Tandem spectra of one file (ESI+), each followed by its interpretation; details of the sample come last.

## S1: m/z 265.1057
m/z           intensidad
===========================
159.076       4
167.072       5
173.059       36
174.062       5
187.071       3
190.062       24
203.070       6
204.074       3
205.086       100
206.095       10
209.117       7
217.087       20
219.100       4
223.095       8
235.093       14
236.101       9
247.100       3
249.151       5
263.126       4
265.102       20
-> The ion is C14H17O5+. Estimated probability 1.00. RT 3.1 min.
Assigned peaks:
  223.095 C12H15O4+ loss of C2H2O
  219.100 C13H15O3+ loss of CH2O2
  217.087 C13H13O3+ loss of CH4O2
  209.117 C12H17O3+ loss of C2O2
  205.086 C12H13O3+ loss of C2H4O2
  203.070 C12H11O3+ loss of C2H6O2
  173.059 C11H9O2+ loss of C3H8O3

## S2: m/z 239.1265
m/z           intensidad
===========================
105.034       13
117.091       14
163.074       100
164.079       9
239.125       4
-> Ion C13H19O4+, likely [M+H]+ of C13H18O4; structure open. Estimated probability 0.99. RT 4.1 min.
Structure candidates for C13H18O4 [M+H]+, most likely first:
  30% 1-(2-hydroxypropoxy)propan-2-yl benzoate, CC(O)COCC(C)OC(=O)c1ccccc1
  12% 3-(3-hydroxypropoxy)propyl benzoate, O=C(OCCCOCCCO)c1ccccc1
  6% 2-(2-hydroxypropoxy)propyl benzoate, CC(O)COC(C)COC(=O)c1ccccc1
  6% 1-(1-hydroxypropan-2-yloxy)propan-2-yl benzoate, CC(CO)OCC(C)OC(=O)c1ccccc1
  3% 2-(1-hydroxypropan-2-yloxy)propyl benzoate, CC(CO)OC(C)COC(=O)c1ccccc1
  43% something else
Assigned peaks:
  239.125 C13H19O4+ precursor
  163.074 C10H11O2+ loss of C3H8O2
  117.091 C6H13O2+
  105.034 C7H5O+

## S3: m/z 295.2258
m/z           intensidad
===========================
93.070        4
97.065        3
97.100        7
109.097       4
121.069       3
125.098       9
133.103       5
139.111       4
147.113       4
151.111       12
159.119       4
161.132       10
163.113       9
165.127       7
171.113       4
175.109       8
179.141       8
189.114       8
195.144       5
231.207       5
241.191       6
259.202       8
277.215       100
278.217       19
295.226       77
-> Ion C18H31O3+, likely [M+H]+ of C18H30O3; structure open. Estimated probability 0.91. RT 4.2 min.
Assigned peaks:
  295.226 C18H31O3+ precursor
  277.215 C18H29O2+ loss of H2O
  165.127 C11H17O+
  163.113 C11H15O+
  161.132 C12H17+
  151.111 C10H15O+
  139.111 C9H15O+
  97.100 C7H13+
  93.070 C7H9+

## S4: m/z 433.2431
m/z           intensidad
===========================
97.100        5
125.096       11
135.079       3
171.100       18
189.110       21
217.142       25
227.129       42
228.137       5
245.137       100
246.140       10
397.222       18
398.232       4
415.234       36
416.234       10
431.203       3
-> Best ion formula, uncertain: C21H37O9+. RT 4.3 min.
Assigned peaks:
  415.234 C21H35O8+ loss of H2O
  397.222 C21H33O7+ loss of 2 H2O
  245.137 C12H21O5+
  227.129 C12H19O4+
  217.142 C11H21O4+
  171.100 C9H15O3+
  125.096 C8H13O+

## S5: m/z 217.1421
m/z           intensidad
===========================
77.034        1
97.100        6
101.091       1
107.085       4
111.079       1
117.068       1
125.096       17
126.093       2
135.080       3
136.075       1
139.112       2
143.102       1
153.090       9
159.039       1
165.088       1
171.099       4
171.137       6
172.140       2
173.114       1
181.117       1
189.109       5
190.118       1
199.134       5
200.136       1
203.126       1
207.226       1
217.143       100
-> Ion C11H21O4+, likely [M+H]+ of C11H20O4; structure open. Estimated probability 0.93. RT 4.3 min.
Structure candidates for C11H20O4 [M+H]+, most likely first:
  54% azelaic acid monoethyl ester, CCOC(=O)CCCCCCCC(=O)O
  3% Undecanedioic acid, O=C(O)CCCCCCCCCC(=O)O
  43% something else
Assigned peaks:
  217.143 C11H21O4+ precursor
  203.126 C10H19O4+ loss of CH2
  199.134 C11H19O3+ loss of H2O
  171.137 C10H19O2+ loss of CH2O2
  153.090 C9H13O2+ loss of C2H8O2
  139.112 C9H15O+ loss of C2H6O3
  135.080 C9H11O+ loss of C2H10O3
  125.096 C8H13O+ loss of C3H8O3
  117.068 C9H9+
  107.085 C8H11+
  97.100 C7H13+

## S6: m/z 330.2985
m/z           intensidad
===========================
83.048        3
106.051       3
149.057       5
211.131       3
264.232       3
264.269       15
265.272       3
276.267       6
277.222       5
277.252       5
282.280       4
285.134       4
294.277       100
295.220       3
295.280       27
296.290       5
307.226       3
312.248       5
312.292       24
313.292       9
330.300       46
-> Ion C19H40NO3+, likely [M+H]+ of C19H39NO3; structure open. Estimated probability 0.91. RT 5.1 min.
Assigned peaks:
  330.300 C19H40NO3+ precursor
  312.292 C19H38NO2+ loss of H2O
  294.277 C19H36NO+ loss of 2 H2O
  282.280 C18H36NO+ loss of CH4O2
  277.252 C19H33O+ loss of 2 H2O + NH3
  276.267 C19H34N+ loss of 3 H2O
  264.269 C18H34N+ loss of CH6O3

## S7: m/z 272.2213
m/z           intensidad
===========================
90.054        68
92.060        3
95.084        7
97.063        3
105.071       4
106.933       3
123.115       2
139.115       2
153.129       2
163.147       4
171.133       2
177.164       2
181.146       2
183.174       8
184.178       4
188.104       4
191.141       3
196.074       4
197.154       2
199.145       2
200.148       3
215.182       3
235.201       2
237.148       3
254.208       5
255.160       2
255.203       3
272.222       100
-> Ion C15H30NO3+, likely [M+H]+ of C15H29NO3; structure open. Class: Carboxylic acids and derivatives. Estimated probability 0.93. RT 5.8 min.
Structure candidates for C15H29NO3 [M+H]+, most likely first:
  10% N-Dodecanoyl-N-methylglycine, CCCCCCCCCCCC(=O)N(C)CC(=O)O
  5% 2-(dodecanoylamino)propanoic acid, CCCCCCCCCCCC(=O)NC(C)C(=O)O
  85% something else
Assigned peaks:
  272.222 C15H30NO3+ precursor
  183.174 C12H23O+ loss of C3H7NO2
  163.147 C12H19+
  105.071 C8H9+
  90.054 C3H8NO2+

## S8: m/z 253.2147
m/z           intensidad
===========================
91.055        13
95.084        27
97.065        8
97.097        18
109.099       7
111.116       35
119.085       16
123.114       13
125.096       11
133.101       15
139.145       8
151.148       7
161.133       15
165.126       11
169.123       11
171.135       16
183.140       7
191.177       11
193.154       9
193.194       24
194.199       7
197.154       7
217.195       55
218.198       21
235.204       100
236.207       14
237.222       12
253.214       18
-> The ion is C16H29O2+. Estimated probability 0.99. RT 5.8 min.
Assigned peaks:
  253.214 C16H29O2+ precursor
  235.204 C16H27O+ loss of H2O
  217.195 C16H25+ loss of 2 H2O
  197.154 C12H21O2+ loss of C4H8
  193.194 C14H25+ loss of C2H4O2
  169.123 C10H17O2+ loss of C6H12
  165.126 C11H17O+ loss of C5H12O
  151.148 C11H19+
  133.101 C10H13+
  125.096 C8H13O+
  119.085 C9H11+
  111.116 C8H15+
  97.065 C6H9O+
  91.055 C7H7+

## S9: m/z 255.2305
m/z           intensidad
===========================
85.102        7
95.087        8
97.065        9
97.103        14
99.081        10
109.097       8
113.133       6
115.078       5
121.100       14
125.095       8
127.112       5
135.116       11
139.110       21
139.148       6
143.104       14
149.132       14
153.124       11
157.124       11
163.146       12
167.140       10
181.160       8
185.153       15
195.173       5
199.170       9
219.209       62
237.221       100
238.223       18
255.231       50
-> The ion is C16H31O2+. Estimated probability 1.00. RT 6.1 min.
Assigned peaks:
  255.231 C16H31O2+ precursor
  237.221 C16H29O+ loss of H2O
  219.209 C16H27+ loss of 2 H2O
  199.170 C12H23O2+ loss of C4H8
  195.173 C13H23O+ loss of C3H8O
  185.153 C11H21O2+ loss of C5H10
  181.160 C12H21O+ loss of C4H10O
  139.148 C10H19+
  135.116 C10H15+
  127.112 C8H15O+
  125.095 C8H13O+
  121.100 C9H13+
  113.133 C8H17+
  99.081 C6H11O+
  97.065 C6H9O+
  95.087 C7H11+
  85.102 C6H13+

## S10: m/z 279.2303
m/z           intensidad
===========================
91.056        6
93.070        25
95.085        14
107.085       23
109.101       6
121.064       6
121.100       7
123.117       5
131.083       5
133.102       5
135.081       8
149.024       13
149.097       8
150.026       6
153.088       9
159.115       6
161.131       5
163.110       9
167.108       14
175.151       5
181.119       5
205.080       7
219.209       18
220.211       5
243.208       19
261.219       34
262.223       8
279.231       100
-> The ion is C18H31O2+. Estimated probability 1.00. RT 6.3 min.
Assigned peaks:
  279.231 C18H31O2+ precursor
  261.219 C18H29O+ loss of H2O
  243.208 C18H27+ loss of 2 H2O
  219.209 C16H27+ loss of C2H4O2
  167.108 C10H15O2+
  163.110 C11H15O+
  161.131 C12H17+
  135.081 C9H11O+
  133.102 C10H13+
  123.117 C9H15+
  121.100 C9H13+
  121.064 C8H9O+
  109.101 C8H13+
  107.085 C8H11+
  95.085 C7H11+
  93.070 C7H9+

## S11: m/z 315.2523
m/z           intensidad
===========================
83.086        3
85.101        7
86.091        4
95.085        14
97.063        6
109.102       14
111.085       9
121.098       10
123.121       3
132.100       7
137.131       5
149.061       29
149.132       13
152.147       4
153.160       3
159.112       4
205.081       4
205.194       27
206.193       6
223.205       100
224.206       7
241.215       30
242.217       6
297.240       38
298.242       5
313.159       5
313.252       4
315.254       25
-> Ion C18H35O4+, likely [M+H]+ of C18H34O4; structure open. Class: Glycerolipids. Estimated probability 0.92. RT 6.4 min.
Assigned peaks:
  315.254 C18H35O4+ precursor
  297.240 C18H33O3+ loss of H2O
  241.215 C15H29O2+ loss of C3H6O2
  223.205 C15H27O+ loss of C3H8O3
  205.194 C15H25+
  149.132 C11H17+
  137.131 C10H17+
  109.102 C8H13+
  97.063 C6H9O+
  95.085 C7H11+
  85.101 C6H13+

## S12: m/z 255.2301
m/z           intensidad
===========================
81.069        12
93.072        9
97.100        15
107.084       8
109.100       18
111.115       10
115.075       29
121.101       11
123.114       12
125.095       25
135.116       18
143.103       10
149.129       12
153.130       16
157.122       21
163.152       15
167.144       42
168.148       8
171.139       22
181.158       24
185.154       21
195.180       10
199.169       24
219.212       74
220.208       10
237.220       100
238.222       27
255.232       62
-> The ion is C16H31O2+. Estimated probability 0.99. RT 7.1 min.
Assigned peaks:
  255.232 C16H31O2+ precursor
  237.220 C16H29O+ loss of H2O
  219.212 C16H27+ loss of 2 H2O
  199.169 C12H23O2+ loss of C4H8
  185.154 C11H21O2+ loss of C5H10
  181.158 C12H21O+ loss of C4H10O
  171.139 C10H19O2+ loss of C6H12
  157.122 C9H17O2+ loss of C7H14
  135.116 C10H15+
  125.095 C8H13O+
  121.101 C9H13+
  115.075 C6H11O2+
  109.100 C8H13+
  97.100 C7H13+
  81.069 C6H9+

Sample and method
Sample origin: Homo sapiens
MS platform: maXis
Preparation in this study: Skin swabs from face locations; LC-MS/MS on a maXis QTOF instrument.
Sample metadata: time: day 1, 0 hours after first use; treatment: Colgate facial cleanser; material: facial skin swab
Study: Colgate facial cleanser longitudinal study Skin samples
Tags: Facial cleanser, skin, temporal
Accession: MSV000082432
